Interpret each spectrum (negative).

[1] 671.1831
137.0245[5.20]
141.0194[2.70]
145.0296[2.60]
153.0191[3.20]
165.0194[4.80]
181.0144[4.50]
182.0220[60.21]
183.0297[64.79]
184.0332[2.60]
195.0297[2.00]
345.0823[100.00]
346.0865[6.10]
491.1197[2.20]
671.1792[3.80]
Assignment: Likely formula C29H36O18 ([M-H]-, ion C29H35O18-). CE 27.5.
Peak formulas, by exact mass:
- 137.0245 C7H5O3-
- 165.0194 C8H5O4-
- 181.0144 C8H5O5-
- 182.0220 C8H6O5-•
- 183.0297 C8H7O5-
- 345.0823 C14H17O10-
- 671.1792 C29H35O18- (precursor)

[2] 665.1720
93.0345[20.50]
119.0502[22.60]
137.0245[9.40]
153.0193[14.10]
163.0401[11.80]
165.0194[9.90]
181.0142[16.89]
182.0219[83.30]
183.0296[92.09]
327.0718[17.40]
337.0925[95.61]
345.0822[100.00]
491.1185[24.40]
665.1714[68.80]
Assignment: Likely formula C30H34O17 ([M-H]-, ion C30H33O17-). CE 27.5.
Peak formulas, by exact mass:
- 93.0345 C6H5O-
- 119.0502 C8H7O-
- 137.0245 C7H5O3-
- 153.0193 C7H5O4-
- 163.0401 C9H7O3-
- 165.0194 C8H5O4-
- 181.0142 C8H5O5-
- 182.0219 C8H6O5-•
- 183.0296 C8H7O5-
- 327.0718 C14H15O9-
- 337.0925 C16H17O8-
- 345.0822 C14H17O10-
- 491.1185 C23H23O12- (loss of C7H10O5)
- 665.1714 C30H33O17- (precursor)

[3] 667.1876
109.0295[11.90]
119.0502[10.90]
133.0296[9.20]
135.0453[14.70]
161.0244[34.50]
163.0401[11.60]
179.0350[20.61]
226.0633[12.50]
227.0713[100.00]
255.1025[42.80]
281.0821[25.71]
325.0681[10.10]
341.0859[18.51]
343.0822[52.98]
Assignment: Likely formula C30H36O17 ([M-H]-, ion C30H35O17-). CE 27.5.
Peak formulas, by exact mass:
- 109.0295 C6H5O2-
- 119.0502 C8H7O-
- 133.0296 C8H5O2-
- 135.0453 C8H7O2-
- 161.0244 C9H5O3-
- 163.0401 C9H7O3-
- 179.0350 C9H7O4-
- 226.0633 C14H10O3-•
- 227.0713 C14H11O3-
- 255.1025 C16H15O3-
- 281.0821 C17H13O4-
- 343.0822 C18H15O7-

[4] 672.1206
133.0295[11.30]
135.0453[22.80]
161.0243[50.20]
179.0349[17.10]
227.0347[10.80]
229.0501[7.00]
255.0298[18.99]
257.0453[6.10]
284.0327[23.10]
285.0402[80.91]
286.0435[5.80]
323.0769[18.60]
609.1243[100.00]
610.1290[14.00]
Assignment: Best formula C30H27NO17 as [M-H]-; not identified further. CE 27.5.
Peak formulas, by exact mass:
- 133.0295 C8H5O2-
- 135.0453 C8H7O2-
- 161.0243 C9H5O3-
- 179.0349 C9H7O4-
- 227.0347 C13H7O4-
- 257.0453 C14H9O5-
- 284.0327 C15H8O6-•
- 285.0402 C15H9O6-
- 323.0769 C15H15O8-

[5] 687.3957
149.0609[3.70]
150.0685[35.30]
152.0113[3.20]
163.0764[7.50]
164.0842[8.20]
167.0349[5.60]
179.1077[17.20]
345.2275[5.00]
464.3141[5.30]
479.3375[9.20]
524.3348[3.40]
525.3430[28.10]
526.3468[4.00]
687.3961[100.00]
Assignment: No annotation. CE 27.5.

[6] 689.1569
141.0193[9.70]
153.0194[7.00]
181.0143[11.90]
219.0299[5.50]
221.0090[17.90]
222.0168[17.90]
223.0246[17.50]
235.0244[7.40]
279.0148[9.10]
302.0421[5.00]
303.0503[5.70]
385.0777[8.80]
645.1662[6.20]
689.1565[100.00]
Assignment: Likely formula C28H34O20 ([M-H]-, ion C28H33O20-). CE 27.5.
Peak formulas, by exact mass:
- 141.0193 C6H5O4-
- 153.0194 C7H5O4-
- 181.0143 C8H5O5-
- 219.0299 C11H7O5-
- 222.0168 C10H6O6-•
- 223.0246 C10H7O6-
- 235.0244 C11H7O6-
- 279.0148 C12H7O8-
- 385.0777 C16H17O11-
- 645.1662 C27H33O18- (loss of CO2)
- 689.1565 C28H33O20- (precursor)

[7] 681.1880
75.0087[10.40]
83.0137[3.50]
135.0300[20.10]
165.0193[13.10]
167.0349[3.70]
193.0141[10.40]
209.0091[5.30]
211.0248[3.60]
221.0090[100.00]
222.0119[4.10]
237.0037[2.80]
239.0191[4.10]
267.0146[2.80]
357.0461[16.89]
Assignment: Tentative composition C27H37O20-. CE 27.5.
Peak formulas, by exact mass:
- 75.0087 C2H3O3-
- 135.0300 C4H7O5-
- 165.0193 C8H5O4-
- 193.0141 C9H5O5-
- 209.0091 C9H5O6-
- 239.0191 C10H7O7-
- 357.0461 C14H13O11-

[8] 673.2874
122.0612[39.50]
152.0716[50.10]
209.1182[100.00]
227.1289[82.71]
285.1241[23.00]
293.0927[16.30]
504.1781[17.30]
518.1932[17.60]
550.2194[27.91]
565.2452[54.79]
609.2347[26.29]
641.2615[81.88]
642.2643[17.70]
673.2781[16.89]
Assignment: Likely formula C36H42N4O9 ([M-H]-, ion C36H41N4O9-). Likely class: Tetrapyrroles and derivatives. CE 27.5.
Peak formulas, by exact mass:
- 122.0612 C7H8NO-
- 152.0716 C8H10NO2-
- 209.1182 C12H17O3-
- 227.1289 C12H19O4-
- 285.1241 C16H17N2O3-
- 293.0927 C17H13N2O3-
- 504.1781 C27H26N3O7- (loss of C9H15NO2)
- 518.1932 C28H28N3O7- (loss of C8H13NO2)
- 550.2194 C29H32N3O8- (loss of C7H9NO)
- 609.2347 C34H33N4O7- (loss of C2H8O2)
- 641.2615 C35H37N4O8- (loss of CH4O)

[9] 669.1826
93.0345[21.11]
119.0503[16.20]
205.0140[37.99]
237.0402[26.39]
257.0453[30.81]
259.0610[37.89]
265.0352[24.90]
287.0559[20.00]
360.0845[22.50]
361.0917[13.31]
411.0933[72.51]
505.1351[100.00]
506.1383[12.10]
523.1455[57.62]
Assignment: Likely formula C33H34O15 ([M-H]-, ion C33H33O15-). CE 27.5.
Peak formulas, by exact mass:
- 93.0345 C6H5O-
- 119.0503 C8H7O-
- 237.0402 C11H9O6-
- 257.0453 C14H9O5-
- 259.0610 C14H11O5-
- 265.0352 C12H9O7-
- 287.0559 C15H11O6-
- 360.0845 C18H16O8-•
- 411.0933 C18H19O11-
- 505.1351 C24H25O12- (loss of C9H8O3)
- 523.1455 C24H27O13- (loss of C9H6O2)

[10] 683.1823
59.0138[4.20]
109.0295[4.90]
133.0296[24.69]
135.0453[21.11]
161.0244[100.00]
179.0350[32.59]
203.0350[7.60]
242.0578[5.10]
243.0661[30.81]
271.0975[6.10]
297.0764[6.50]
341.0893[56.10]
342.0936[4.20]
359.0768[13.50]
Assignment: Composition C30H35O18-; not identified further. CE 27.5.
Peak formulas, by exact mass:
- 59.0138 C2H3O2-
- 109.0295 C6H5O2-
- 133.0296 C8H5O2-
- 135.0453 C8H7O2-
- 161.0244 C9H5O3-
- 179.0350 C9H7O4-
- 203.0350 C11H7O4-
- 243.0661 C14H11O4-
- 271.0975 C16H15O4-
- 297.0764 C17H13O5-
- 341.0893 C15H17O9-
- 359.0768 C18H15O8-

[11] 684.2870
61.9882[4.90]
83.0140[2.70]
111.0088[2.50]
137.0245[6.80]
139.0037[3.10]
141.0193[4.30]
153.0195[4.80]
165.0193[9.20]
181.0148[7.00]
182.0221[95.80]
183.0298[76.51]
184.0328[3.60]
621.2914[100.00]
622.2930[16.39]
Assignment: Unknown. CE 27.5.

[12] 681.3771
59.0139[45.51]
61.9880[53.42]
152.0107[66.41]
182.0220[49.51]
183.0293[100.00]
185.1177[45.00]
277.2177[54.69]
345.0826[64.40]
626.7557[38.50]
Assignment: Not annotated. CE 27.5.

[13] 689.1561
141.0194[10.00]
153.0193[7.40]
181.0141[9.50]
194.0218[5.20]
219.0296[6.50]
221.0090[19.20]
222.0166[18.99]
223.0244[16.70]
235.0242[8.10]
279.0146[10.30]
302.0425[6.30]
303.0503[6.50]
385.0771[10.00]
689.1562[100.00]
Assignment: Likely formula C28H34O20 ([M-H]-, ion C28H33O20-). CE 27.5.
Peak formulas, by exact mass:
- 141.0194 C6H5O4-
- 153.0193 C7H5O4-
- 181.0141 C8H5O5-
- 194.0218 C9H6O5-•
- 219.0296 C11H7O5-
- 222.0166 C10H6O6-•
- 223.0244 C10H7O6-
- 279.0146 C12H7O8-
- 302.0425 C15H10O7-•
- 303.0503 C15H11O7-
- 385.0771 C16H17O11-
- 689.1562 C28H33O20- (precursor)

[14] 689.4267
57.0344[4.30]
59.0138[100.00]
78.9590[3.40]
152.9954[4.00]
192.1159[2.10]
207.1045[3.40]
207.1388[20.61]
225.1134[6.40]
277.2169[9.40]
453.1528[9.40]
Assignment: No confident match or formula. CE 27.5.

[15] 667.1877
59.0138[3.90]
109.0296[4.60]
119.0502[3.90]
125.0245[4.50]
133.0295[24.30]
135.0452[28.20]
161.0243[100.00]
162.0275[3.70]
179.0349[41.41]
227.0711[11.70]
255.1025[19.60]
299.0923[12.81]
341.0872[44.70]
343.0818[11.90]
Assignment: Likely formula C30H36O17 ([M-H]-, ion C30H35O17-). CE 27.5.
Peak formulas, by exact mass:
- 109.0296 C6H5O2-
- 125.0245 C6H5O3-
- 133.0295 C8H5O2-
- 135.0452 C8H7O2-
- 161.0243 C9H5O3-
- 179.0349 C9H7O4-
- 227.0711 C14H11O3-
- 255.1025 C16H15O3-
- 299.0923 C17H15O5-
- 341.0872 C15H17O9-
- 343.0818 C18H15O7-

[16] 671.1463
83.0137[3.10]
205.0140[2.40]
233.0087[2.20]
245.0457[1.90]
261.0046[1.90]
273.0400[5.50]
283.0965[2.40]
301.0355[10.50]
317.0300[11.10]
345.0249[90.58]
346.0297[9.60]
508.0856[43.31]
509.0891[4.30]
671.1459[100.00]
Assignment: Likely formula C28H32O19 ([M-H]-, ion C28H31O19-). Likely class: Flavonoids. CE 27.5.
Peak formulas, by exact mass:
- 273.0400 C14H9O6-
- 301.0355 C15H9O7-
- 317.0300 C15H9O8-
- 345.0249 C16H9O9-
- 508.0856 C22H20O14-•
- 671.1459 C28H31O19- (precursor)

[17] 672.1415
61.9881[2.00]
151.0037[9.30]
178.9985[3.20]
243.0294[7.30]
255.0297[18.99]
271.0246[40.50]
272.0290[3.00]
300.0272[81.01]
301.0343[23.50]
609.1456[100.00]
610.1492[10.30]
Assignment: Unknown. CE 27.5.

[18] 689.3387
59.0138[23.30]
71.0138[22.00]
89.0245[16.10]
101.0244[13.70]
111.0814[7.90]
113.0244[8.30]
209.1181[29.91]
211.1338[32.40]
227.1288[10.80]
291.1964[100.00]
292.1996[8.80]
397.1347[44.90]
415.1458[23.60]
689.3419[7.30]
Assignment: Composition C33H53O15-; not identified further. Likely class: Fatty Acyls. CE 27.5.
Peak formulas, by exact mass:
- 59.0138 C2H3O2-
- 71.0138 C3H3O2-
- 89.0245 C3H5O3-
- 101.0244 C4H5O3-
- 111.0814 C7H11O-
- 113.0244 C5H5O3-
- 209.1181 C12H17O3-
- 211.1338 C12H19O3-
- 227.1288 C12H19O4-
- 291.1964 C18H27O3-
- 397.1347 C15H25O12-
- 415.1458 C15H27O13-
- 689.3419 C33H53O15- (precursor)

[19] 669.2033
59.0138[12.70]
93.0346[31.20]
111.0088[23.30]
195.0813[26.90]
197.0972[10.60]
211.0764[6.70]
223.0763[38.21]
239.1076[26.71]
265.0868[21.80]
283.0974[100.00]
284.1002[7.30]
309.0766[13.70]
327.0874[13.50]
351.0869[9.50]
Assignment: Likely formula C30H38O17 ([M-H]-, ion C30H37O17-). CE 27.5.
Peak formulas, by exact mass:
- 59.0138 C2H3O2-
- 93.0346 C6H5O-
- 111.0088 C5H3O3-
- 195.0813 C14H11O-
- 197.0972 C14H13O-
- 211.0764 C14H11O2-
- 223.0763 C15H11O2-
- 239.1076 C16H15O2-
- 265.0868 C17H13O3-
- 283.0974 C17H15O4-
- 309.0766 C18H13O5-
- 327.0874 C18H15O6-
- 351.0869 C20H15O6-

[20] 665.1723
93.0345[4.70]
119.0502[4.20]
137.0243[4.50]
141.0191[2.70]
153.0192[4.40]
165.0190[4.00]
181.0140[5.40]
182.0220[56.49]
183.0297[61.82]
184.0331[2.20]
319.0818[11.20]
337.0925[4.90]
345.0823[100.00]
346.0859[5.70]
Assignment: Likely formula C30H34O17 ([M-H]-, ion C30H33O17-). CE 27.5.
Peak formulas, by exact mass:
- 93.0345 C6H5O-
- 119.0502 C8H7O-
- 137.0243 C7H5O3-
- 153.0192 C7H5O4-
- 165.0190 C8H5O4-
- 181.0140 C8H5O5-
- 182.0220 C8H6O5-•
- 183.0297 C8H7O5-
- 319.0818 C16H15O7-
- 337.0925 C16H17O8-
- 345.0823 C14H17O10-

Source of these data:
Study organism: Pleuropterus multiflorus
Acquired on: Q Exactive
Data set: Reference metabolome of Pleuropterus multiflorus, several tissues, redundant spectra removed
